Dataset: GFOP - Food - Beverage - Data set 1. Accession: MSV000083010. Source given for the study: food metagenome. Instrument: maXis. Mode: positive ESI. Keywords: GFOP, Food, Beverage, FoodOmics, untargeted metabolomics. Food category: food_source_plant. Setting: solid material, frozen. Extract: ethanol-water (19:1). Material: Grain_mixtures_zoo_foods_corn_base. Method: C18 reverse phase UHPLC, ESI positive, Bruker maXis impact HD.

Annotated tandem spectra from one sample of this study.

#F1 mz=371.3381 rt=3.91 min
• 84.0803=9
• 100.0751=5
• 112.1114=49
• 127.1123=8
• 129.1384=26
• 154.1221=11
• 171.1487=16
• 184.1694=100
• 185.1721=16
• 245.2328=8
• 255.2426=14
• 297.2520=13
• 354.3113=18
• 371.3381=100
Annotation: C20H43N4O2+; most likely C20H42N4O2 as [M+H]+. No structure assigned.
Structure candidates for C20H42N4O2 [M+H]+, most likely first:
CCCCCCCC(=O)NCCCNCCCCNCCCNC(C)=O (in silico), p=0.12
not listed, p=0.88

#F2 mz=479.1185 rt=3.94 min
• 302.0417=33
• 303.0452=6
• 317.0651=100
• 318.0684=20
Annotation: The ion is C22H23O12+.

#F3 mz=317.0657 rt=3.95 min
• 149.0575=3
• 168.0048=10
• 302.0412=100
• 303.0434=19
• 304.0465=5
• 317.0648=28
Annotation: The ion is C16H13O7+. May be an in-source fragment.

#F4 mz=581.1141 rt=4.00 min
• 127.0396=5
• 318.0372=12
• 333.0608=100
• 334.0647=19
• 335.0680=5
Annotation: C25H25O16+; most likely C25H24O16 as [M+H]+. No structure assigned. Likely class: Flavonoids.

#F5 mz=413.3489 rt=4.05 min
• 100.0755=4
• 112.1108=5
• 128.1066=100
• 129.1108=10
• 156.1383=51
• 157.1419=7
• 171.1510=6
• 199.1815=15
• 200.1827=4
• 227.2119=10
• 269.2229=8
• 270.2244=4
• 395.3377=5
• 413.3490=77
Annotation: C22H45N4O3+; most likely C22H44N4O3 as [M+H]+. No structure assigned. Likely class: Fatty Acyls.

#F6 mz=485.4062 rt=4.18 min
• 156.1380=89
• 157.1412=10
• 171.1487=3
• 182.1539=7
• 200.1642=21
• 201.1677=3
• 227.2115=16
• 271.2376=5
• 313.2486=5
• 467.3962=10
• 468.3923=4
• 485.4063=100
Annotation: C26H53N4O4+; most likely C26H52N4O4 as [M+H]+. No structure assigned.

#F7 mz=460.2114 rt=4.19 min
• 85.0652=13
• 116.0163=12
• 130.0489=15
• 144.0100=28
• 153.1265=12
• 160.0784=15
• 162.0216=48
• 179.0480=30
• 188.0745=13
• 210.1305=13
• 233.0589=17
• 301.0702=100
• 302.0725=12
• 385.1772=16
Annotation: [M+H]+ of *NC(CCC(=O)NC(CS)C(=O)NCC(=O)O)C(=O)O with * = one 10:1 acyl chain, C20H33N3O7S; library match, given at the level the spectrum supports.

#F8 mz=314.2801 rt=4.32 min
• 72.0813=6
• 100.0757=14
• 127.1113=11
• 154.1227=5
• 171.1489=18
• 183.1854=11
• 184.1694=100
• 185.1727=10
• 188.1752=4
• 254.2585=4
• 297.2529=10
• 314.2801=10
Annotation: C17H36N3O2+; most likely C17H35N3O2 as [M+H]+. No structure assigned.

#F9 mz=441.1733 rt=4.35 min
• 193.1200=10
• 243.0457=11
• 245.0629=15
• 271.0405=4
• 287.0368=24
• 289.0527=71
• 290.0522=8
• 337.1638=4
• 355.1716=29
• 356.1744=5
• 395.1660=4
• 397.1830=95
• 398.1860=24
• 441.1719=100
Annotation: C19H30NaO10+; most likely C19H30O10 as [M+Na]+. No structure assigned.
Structure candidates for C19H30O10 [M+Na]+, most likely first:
CC(C)C1=CC(OC2OC(COC(=O)CC(=O)O)C(O)C(O)C2O)C(C)(O)CC1, p=0.17
C=CC(C)(O)CCC=C(C)COC1OC(COC(=O)CC(=O)O)C(O)C(O)C1O (in silico), p=0.05
not listed, p=0.78

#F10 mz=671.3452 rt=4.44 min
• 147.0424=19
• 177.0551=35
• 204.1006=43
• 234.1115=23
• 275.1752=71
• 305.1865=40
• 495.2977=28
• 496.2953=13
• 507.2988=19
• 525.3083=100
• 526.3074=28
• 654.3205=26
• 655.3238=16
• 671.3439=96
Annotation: C38H47N4O7+; most likely C38H46N4O7 as [M+H]+. No structure assigned.
Structure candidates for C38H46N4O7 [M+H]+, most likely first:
COc1cc(C=CC(=O)NCCCN(CCCCNCCCNC(=O)C=Cc2ccc(O)cc2)C(=O)C=Cc2ccc(O)cc2)ccc1O (in silico), p=0.09
COc1cc(C=CC(=O)N(CCCCNCCCNC(=O)C=Cc2ccc(O)cc2)CCCNC(=O)C=Cc2ccc(O)cc2)ccc1O (in silico), p=0.06
not listed, p=0.85

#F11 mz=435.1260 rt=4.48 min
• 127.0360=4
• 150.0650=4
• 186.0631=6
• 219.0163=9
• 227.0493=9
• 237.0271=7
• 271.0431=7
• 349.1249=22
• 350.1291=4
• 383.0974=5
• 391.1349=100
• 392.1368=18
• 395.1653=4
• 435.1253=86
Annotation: C19H24NaO10+; most likely C19H24O10 as [M+Na]+. No structure assigned.
Structure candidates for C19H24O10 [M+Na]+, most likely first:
C=CCc1ccc(OC2OC(COC(=O)CC(=O)O)C(O)C(O)C2O)c(OC)c1, p=0.45
not listed, p=0.55

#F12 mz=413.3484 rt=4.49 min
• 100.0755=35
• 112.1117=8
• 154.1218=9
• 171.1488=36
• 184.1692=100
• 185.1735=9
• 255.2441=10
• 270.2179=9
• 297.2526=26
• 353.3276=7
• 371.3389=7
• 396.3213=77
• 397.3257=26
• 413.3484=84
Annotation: C22H45N4O3+; most likely C22H44N4O3 as [M+H]+. No structure assigned.

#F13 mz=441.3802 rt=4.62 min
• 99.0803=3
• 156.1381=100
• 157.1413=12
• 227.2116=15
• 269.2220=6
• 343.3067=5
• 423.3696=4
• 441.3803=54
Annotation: C24H49N4O3+; most likely C24H48N4O3 as [M+H]+. No structure assigned.

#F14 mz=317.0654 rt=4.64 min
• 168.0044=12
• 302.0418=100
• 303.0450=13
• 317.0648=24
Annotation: The ion is C16H13O7+.

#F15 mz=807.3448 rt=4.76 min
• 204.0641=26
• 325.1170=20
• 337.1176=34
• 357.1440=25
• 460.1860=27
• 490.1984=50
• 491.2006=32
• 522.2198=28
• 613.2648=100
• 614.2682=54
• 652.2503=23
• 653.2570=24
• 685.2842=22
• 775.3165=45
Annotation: C41H51N4O13+; most likely C41H50N4O13 as [M+H]+. No structure assigned.
Structure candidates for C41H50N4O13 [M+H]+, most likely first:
C=CC1=C(C)C(Cc2[nH]c(C3c4[nH]c(Cc5[nH]c(C=O)c(C)c5CCOC5OC(CO)C(O)C(O)C5O)c(C)c4C(=O)C3C(=O)OC)c(CCC(=O)O)c2C)NC1=O, p=0.50
not listed, p=0.50

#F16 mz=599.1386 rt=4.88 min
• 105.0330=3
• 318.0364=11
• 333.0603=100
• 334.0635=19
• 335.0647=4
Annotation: C29H27O14+; most likely C29H26O14 as [M+H]+. No structure assigned.
Structure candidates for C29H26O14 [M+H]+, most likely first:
COc1c(OC2OC(COC(=O)c3ccccc3)C(O)C(O)C2O)cc2oc(-c3ccc(O)c(O)c3)c(O)c(=O)c2c1O (in silico), p=0.13
not listed, p=0.87

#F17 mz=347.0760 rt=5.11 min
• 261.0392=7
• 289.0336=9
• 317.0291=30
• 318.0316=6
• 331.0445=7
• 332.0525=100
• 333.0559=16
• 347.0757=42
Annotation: [M+H]+ of C17H14O8: Limocitrin, COc1cc(-c2oc3c(OC)c(O)cc(O)c3c(=O)c2O)ccc1O, or an isomer much like it.
Structure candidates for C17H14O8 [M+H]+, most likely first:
Limocitrin, COc1cc(-c2oc3c(OC)c(O)cc(O)c3c(=O)c2O)ccc1O, p=0.18
Gossypetin 8,4'-dimethyl ether, COc1ccc(-c2oc3c(OC)c(O)cc(O)c3c(=O)c2O)cc1O, p=0.04
not listed, p=0.78

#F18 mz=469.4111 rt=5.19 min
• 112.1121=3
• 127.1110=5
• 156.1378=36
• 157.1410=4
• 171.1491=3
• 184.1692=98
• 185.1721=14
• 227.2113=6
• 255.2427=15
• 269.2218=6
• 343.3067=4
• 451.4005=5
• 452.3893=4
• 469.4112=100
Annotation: C26H53N4O3+; most likely C26H52N4O3 as [M+H]+. No structure assigned.

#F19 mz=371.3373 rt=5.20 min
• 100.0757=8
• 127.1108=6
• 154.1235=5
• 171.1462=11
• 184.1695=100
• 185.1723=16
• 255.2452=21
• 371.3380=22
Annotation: C20H43N4O2+; most likely C20H42N4O2 as [M+H]+. No structure assigned.
Structure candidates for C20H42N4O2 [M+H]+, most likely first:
CCCCCCCC(=O)NCCCNCCCCNCCCNC(C)=O (in silico), p=0.12
not listed, p=0.88

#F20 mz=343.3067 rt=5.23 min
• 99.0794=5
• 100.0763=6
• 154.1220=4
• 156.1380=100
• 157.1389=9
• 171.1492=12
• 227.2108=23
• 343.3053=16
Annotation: Best formula C18H38N4O2 as [M+H]+; not identified further.

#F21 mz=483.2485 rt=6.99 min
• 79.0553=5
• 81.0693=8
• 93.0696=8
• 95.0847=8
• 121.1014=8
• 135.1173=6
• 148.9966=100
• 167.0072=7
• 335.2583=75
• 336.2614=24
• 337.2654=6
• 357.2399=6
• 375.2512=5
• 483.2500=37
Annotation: C23H41NaO7P+; most likely C23H41O7P as [M+Na]+. No structure assigned.
Structure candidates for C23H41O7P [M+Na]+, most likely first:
CCC=CCC=CCC=CCCCCCCCC(=O)OCC(O)COP(=O)(O)OCC, p=0.43
CCC=CCC=CCC=CCCCCCCCC(=O)OC(CO)COP(=O)(O)OCC (in silico), p=0.03
not listed, p=0.54

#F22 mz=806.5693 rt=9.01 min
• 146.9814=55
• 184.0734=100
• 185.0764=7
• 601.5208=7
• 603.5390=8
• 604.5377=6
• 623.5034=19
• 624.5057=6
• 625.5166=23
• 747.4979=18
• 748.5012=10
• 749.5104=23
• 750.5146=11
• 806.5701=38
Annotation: C46H81NO8P+; most likely C46H80NO8P as [M+H]+. No structure assigned.

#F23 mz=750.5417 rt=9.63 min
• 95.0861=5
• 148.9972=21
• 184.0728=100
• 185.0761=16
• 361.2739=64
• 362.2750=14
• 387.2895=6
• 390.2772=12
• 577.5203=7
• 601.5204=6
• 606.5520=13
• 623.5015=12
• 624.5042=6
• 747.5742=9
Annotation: The ion is C43H77NO7P+.

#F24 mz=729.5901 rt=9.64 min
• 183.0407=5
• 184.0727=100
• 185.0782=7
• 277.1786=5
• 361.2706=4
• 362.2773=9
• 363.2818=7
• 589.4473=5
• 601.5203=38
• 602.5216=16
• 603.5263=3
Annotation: Lipid: SM 36:2;O2 (C41H81N2O6P, [M+H]+). Only the total of carbons and double bonds is known.

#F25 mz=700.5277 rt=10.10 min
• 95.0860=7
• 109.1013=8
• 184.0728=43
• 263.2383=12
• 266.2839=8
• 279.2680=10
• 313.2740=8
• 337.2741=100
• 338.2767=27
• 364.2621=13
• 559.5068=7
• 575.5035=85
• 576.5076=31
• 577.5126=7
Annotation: The ion is C39H75NO7P+.

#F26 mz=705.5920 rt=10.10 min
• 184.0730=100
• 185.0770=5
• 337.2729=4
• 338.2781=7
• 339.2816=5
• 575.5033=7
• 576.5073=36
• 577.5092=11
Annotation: Lipid: SM 34:0;O2 (C39H81N2O6P, [M+H]+).

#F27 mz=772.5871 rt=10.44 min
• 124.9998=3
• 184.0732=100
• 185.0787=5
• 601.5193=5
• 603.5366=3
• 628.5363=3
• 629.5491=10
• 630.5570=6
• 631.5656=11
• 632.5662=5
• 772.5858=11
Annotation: The ion is C43H83NO8P+.

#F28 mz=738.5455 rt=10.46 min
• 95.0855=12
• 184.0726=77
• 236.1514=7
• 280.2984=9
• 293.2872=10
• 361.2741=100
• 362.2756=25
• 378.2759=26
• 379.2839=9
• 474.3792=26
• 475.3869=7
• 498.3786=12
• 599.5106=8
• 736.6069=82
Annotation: The ion is C42H77NO7P+. Likely class: Glycerophospholipids.

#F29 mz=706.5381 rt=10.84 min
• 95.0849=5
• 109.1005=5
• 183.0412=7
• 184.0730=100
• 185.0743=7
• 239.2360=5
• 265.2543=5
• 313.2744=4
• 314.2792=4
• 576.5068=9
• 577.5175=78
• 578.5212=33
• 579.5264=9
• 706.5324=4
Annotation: Fragments are those of a phosphatidylcholine. Mass fits PC 30:0, C38H76NO8P, as [M+H]+.

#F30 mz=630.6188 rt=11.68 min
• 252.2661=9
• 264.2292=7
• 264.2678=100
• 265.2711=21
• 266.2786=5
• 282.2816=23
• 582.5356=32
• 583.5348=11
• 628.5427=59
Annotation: Cer 18:1;O2/24:1, C42H81NO3, [M+H-H2O]+; ceramide by its class-specific fragments.

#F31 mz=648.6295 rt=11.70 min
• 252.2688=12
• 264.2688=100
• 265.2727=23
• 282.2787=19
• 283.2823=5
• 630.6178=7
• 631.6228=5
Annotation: Cer 18:1;O2/24:1, C42H81NO3, [M+H]+; ceramide by its class-specific fragments.

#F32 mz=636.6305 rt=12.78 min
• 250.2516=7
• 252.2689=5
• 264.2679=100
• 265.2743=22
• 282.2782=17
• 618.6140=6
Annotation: ceramide; Cer 18:1;O2/23:0; C41H81NO3; [M+H]+.
